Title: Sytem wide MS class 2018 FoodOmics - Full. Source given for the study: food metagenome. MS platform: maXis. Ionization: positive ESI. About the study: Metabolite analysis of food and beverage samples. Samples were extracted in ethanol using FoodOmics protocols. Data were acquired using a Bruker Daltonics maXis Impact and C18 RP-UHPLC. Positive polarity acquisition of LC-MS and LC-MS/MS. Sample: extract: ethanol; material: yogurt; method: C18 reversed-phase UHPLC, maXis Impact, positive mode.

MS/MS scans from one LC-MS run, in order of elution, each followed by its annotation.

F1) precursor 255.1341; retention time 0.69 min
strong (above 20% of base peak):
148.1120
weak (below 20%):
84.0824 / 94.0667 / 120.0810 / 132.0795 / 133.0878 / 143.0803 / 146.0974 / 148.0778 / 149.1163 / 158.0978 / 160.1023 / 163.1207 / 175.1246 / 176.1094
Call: Likely formula C12H18N2O4 ([M+H]+, ion C12H19N2O4+). Confidence 0.90.
Possible structures for C12H18N2O4 [M+H]+ (probability): pyrraline, NC(CCCCn1c(C=O)ccc1CO)C(=O)O (30%) | none of these (70%)
Peaks: 175.1246 C11H15N2+ (CH4O4 lost) | 148.1120 C10H14N+ | 146.0974 C10H12N+ | 120.0810 C8H10N+

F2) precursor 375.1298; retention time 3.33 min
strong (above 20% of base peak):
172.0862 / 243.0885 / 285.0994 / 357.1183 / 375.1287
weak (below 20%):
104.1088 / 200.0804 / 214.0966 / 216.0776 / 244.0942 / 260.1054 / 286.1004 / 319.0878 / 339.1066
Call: Likely formula C17H18N4O6 ([M+H]+, ion C17H19N4O6+). Confidence 0.97.
Possible structures for C17H18N4O6 [M+H]+ (probability): Cc1cc2nc3c(=O)[nH]c(=O)nc-3n(CC(O)C(O)C(=O)CO)c2cc1C (27%) | Cc1cc2nc3c(=O)[nH]c(=O)nc-3n(CC3OC(O)C(O)C3O)c2cc1C (6%) | none of these (67%)
Peaks: 375.1287 C17H19N4O6+ (precursor) | 285.0994 C14H13N4O3+ (C3H6O3 lost) | 243.0885 C12H11N4O2+ | 216.0776 C11H10N3O2+ | 214.0966 C9H14N2O4+•

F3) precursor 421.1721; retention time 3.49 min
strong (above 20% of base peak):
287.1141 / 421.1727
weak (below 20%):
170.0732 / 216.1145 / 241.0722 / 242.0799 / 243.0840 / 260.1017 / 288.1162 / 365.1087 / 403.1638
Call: Likely formula C19H24N4O7 ([M+H]+, ion C19H25N4O7+). Likely class: Pteridines and derivatives. Confidence 0.94.
Possible structures for C19H24N4O7 [M+H]+ (probability): Cc1cc2nc3c(=O)[nH]c(=O)nc-3n(CC(O)C(O)C(O)CO)c2cc1CCCO (in silico) (8%) | Cc1cc2nc3c(=O)n(C(C)O)c(=O)nc-3n(CC(O)C(O)C(O)CO)c2cc1C (4%) | none of these (88%)
Peaks: 421.1727 C19H25N4O7+ (precursor) | 403.1638 C19H23N4O6+ (H2O lost) | 216.1145 C12H14N3O+

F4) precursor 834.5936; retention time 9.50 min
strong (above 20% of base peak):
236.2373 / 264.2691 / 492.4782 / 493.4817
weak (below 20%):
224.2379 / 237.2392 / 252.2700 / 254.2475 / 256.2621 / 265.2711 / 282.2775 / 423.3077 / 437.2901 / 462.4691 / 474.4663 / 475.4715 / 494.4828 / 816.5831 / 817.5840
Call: Likely formula C44H83NO13 ([M+H]+, ion C44H84NO13+). Likely class: Sphingolipids. Confidence 0.95.
Peaks: 492.4782 C32H62NO2+ | 462.4691 C31H60NO+ | 437.2901 C25H41O6+ | 423.3077 C32H39+ | 264.2691 C18H34N+ | 252.2700 C17H34N+ | 236.2373 C16H30N+ | 224.2379 C15H30N+

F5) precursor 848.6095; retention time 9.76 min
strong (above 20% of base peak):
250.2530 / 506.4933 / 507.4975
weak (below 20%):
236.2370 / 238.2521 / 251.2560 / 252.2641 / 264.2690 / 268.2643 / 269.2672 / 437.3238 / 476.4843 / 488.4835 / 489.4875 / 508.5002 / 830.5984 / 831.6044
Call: Likely formula C45H85NO13 ([M+H]+, ion C45H86NO13+). Likely class: Sphingolipids. Confidence 0.99.
Peaks: 488.4835 C33H62NO+ | 476.4843 C32H62NO+ | 268.2643 C17H34NO+ | 264.2690 C18H34N+ | 250.2530 C17H32N+

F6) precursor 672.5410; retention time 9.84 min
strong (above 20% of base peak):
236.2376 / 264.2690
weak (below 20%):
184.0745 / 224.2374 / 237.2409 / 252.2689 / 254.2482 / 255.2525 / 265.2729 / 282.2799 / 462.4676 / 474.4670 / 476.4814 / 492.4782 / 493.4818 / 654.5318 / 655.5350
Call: [M+H]+ of HexCer 32:1;O2, C38H73NO8 (rule-based lipid annotation).
Peaks: 654.5318 C38H72NO7+ (H2O lost) | 492.4782 C32H62NO2+ | 282.2799 C18H36NO+ | 264.2690 C18H34N+ | 254.2482 C16H32NO+ | 252.2689 C17H34N+ | 236.2376 C16H30N+ | 224.2374 C15H30N+

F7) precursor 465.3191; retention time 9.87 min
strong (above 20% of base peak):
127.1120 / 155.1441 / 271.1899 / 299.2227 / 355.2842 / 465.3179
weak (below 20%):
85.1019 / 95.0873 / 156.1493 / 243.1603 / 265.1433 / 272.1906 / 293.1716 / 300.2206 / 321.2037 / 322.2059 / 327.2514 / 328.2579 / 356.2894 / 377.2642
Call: Tentative composition C25H46NaO6+.
Peaks: 465.3179 C25H46NaO6+ (precursor) | 355.2842 C19H40NaO4+ | 327.2514 C17H36NaO4+ | 299.2227 C17H31O4+ | 271.1899 C13H28NaO4+ | 243.1603 C13H23O4+ | 155.1441 C10H19O+ | 127.1120 C8H15O+ | 85.1019 C6H13+

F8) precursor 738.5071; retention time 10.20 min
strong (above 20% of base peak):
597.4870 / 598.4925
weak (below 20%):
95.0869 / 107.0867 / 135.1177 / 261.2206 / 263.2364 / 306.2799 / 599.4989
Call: phosphatidylethanolamine; PE 36:5; C41H72NO8P; [M+H]+.

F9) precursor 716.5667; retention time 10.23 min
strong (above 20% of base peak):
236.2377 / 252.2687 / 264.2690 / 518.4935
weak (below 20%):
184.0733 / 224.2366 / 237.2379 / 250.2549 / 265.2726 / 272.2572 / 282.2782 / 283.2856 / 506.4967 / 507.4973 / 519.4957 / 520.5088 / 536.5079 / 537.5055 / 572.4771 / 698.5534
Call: Likely formula C40H77NO9 ([M+H]+, ion C40H78NO9+). Likely class: Sphingolipids. Confidence 0.98.
Peaks: 537.5055 C38H65O+ | 536.5079 C34H66NO3+ | 518.4935 C34H64NO2+ | 506.4967 C33H64NO2+ | 264.2690 C18H34N+ | 252.2687 C17H34N+ | 236.2377 C16H30N+

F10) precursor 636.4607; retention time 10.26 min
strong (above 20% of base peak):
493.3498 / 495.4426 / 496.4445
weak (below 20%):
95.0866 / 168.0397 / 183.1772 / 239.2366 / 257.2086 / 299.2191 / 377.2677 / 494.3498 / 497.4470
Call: Level 3: PE 28:0 | C33H66NO8P | [M+H]+.
Peaks: 495.4426 C31H59O4+

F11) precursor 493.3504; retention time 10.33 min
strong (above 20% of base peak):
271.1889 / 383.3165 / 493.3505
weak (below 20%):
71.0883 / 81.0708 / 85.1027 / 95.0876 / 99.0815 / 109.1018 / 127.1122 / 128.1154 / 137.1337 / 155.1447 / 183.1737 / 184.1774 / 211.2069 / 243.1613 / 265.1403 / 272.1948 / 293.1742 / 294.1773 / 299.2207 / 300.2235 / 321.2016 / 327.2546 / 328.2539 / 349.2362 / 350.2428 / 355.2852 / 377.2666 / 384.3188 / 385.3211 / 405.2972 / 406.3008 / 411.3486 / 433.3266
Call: Likely formula C27H50O6 ([M+Na]+, ion C27H50NaO6+). Confidence 0.97.
Peaks: 493.3505 C27H50NaO6+ (precursor) | 411.3486 C25H47O4+ (C2H3NaO2 lost) | 383.3165 C23H43O4+ | 377.2666 C21H38NaO4+ | 355.2852 C21H39O4+ | 349.2362 C19H34NaO4+ | 327.2546 C19H35O4+ | 299.2207 C15H32NaO4+ | 293.1742 C15H26NaO4+ | 271.1889 C13H28NaO4+ | 211.2069 C14H27O+ | 137.1337 C10H17+ | 127.1122 C8H15O+ | 109.1018 C8H13+ | 99.0815 C6H11O+

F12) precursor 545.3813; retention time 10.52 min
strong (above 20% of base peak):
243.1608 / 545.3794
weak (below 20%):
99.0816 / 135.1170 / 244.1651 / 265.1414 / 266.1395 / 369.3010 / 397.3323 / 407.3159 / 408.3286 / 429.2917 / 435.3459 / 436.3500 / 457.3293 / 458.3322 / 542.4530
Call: Unassigned.

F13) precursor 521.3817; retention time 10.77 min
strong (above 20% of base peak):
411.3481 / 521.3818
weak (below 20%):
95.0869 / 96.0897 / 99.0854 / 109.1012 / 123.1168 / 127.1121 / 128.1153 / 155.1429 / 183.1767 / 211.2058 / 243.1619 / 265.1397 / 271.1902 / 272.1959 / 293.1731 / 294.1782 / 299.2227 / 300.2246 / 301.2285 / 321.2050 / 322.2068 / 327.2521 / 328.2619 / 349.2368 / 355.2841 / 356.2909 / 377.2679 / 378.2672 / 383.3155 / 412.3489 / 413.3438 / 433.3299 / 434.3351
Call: Likely formula C29H54O6 ([M+Na]+, ion C29H54NaO6+). Confidence 0.99.
Peaks: 521.3818 C29H54NaO6+ (precursor) | 433.3299 C25H46NaO4+ (C4H8O2 lost) | 413.3438 C28H45O2+ | 411.3481 C25H47O4+ | 383.3155 C21H44NaO4+ | 377.2679 C21H38NaO4+ | 355.2841 C19H40NaO4+ | 349.2368 C19H34NaO4+ | 327.2521 C17H36NaO4+ | 321.2050 C17H30NaO4+ | 299.2227 C17H31O4+ | 293.1731 C15H26NaO4+ | 211.2058 C14H27O+ | 155.1429 C10H19O+ | 127.1121 C8H15O+ | 109.1012 C8H13+ | 95.0869 C7H11+

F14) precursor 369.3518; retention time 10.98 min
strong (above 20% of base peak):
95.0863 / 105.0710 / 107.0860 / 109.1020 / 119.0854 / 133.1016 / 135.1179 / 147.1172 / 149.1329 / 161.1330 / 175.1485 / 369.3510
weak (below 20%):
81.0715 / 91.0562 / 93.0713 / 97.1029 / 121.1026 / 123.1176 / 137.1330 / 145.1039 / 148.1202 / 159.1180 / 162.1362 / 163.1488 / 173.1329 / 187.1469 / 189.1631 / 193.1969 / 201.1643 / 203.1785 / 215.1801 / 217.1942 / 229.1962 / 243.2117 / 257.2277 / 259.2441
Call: The ion is C27H45+. Likely class: Steroids and steroid derivatives. Confidence 1.00.
Peaks: 369.3510 C27H45+ (precursor) | 257.2277 C19H29+ | 243.2117 C18H27+ | 229.1962 C17H25+ | 215.1801 C16H23+ | 201.1643 C15H21+ | 175.1485 C13H19+ | 173.1329 C13H17+ | 163.1488 C12H19+ | 161.1330 C12H17+ | 159.1180 C12H15+ | 149.1329 C11H17+ | 147.1172 C11H15+ | 137.1330 C10H17+ | 135.1179 C10H15+ | 133.1016 C10H13+ | 123.1176 C9H15+ | 121.1026 C9H13+ | 119.0854 C9H11+ | 109.1020 C8H13+ | 107.0860 C8H11+ | 105.0710 C8H9+ | 95.0863 C7H11+

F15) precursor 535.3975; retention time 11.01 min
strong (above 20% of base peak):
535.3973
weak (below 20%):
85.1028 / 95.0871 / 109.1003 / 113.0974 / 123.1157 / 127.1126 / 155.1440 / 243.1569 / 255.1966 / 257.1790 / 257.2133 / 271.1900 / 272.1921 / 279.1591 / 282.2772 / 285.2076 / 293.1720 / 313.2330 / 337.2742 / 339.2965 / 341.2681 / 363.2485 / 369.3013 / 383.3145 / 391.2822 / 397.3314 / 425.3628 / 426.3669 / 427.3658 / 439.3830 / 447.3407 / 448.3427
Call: The ion is C30H56NaO6+. Likely class: Glycerolipids. Confidence 0.97.
Peaks: 535.3973 C30H56NaO6+ (precursor) | 397.3314 C22H46NaO4+ | 391.2822 C22H40NaO4+ | 383.3145 C21H44NaO4+ | 369.3013 C22H41O4+ | 341.2681 C18H38NaO4+ | 337.2742 C21H37O3+ | 285.2076 C16H29O4+ | 271.1900 C13H28NaO4+ | 255.1966 C15H27O3+ | 243.1569 C11H24NaO4+ | 155.1440 C10H19O+ | 127.1126 C8H15O+ | 113.0974 C7H13O+

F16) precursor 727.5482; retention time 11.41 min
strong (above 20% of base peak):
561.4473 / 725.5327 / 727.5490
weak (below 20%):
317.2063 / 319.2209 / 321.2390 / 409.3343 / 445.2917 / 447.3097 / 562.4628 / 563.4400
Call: No annotation.

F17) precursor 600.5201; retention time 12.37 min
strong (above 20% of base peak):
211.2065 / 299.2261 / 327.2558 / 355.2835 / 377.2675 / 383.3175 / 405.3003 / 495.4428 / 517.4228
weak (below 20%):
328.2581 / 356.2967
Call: The ion is C35H70NO6+. Likely class: Glycerolipids. Confidence 1.00.
Peaks: 495.4428 C31H59O4+ | 383.3175 C23H43O4+ | 327.2558 C22H33NO+• | 299.2261 C20H29NO+• | 211.2065 C14H27O+

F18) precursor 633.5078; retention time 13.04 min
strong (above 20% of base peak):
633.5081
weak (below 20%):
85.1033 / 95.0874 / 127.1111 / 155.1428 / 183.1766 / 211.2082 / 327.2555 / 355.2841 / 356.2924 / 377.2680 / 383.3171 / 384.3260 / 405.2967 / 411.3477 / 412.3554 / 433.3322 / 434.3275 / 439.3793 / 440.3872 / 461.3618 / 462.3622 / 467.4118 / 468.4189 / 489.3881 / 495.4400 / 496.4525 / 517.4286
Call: Tentative composition C37H70NaO6+.
Peaks: 633.5081 C37H70NaO6+ (precursor) | 495.4400 C29H60NaO4+ | 467.4118 C29H55O4+ | 461.3618 C27H50NaO4+ | 439.3793 C27H51O4+ | 433.3322 C25H46NaO4+ | 383.3171 C23H43O4+ | 377.2680 C21H38NaO4+ | 355.2841 C19H40NaO4+ | 327.2555 C19H35O4+ | 155.1428 C10H19O+

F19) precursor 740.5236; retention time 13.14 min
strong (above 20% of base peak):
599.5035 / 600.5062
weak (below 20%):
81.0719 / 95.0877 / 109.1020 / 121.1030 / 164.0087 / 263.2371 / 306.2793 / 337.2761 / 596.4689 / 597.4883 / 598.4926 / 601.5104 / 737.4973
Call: [M+H]+ of PE 36:4, C41H74NO8P (rule-based lipid annotation).
Peaks: 337.2761 C21H37O3+ | 306.2793 C20H36NO+ | 263.2371 C18H31O+

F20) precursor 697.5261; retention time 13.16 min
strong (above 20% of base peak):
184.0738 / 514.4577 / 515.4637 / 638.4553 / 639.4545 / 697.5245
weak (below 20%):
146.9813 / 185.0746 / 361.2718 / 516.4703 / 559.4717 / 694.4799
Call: The ion is C37H75N2NaO6P+. Likely class: Sphingolipids. Confidence 0.98.
Peaks: 697.5245 C37H75N2NaO6P+ (precursor) | 638.4553 C34H66NNaO6P+ (C3H9N lost)
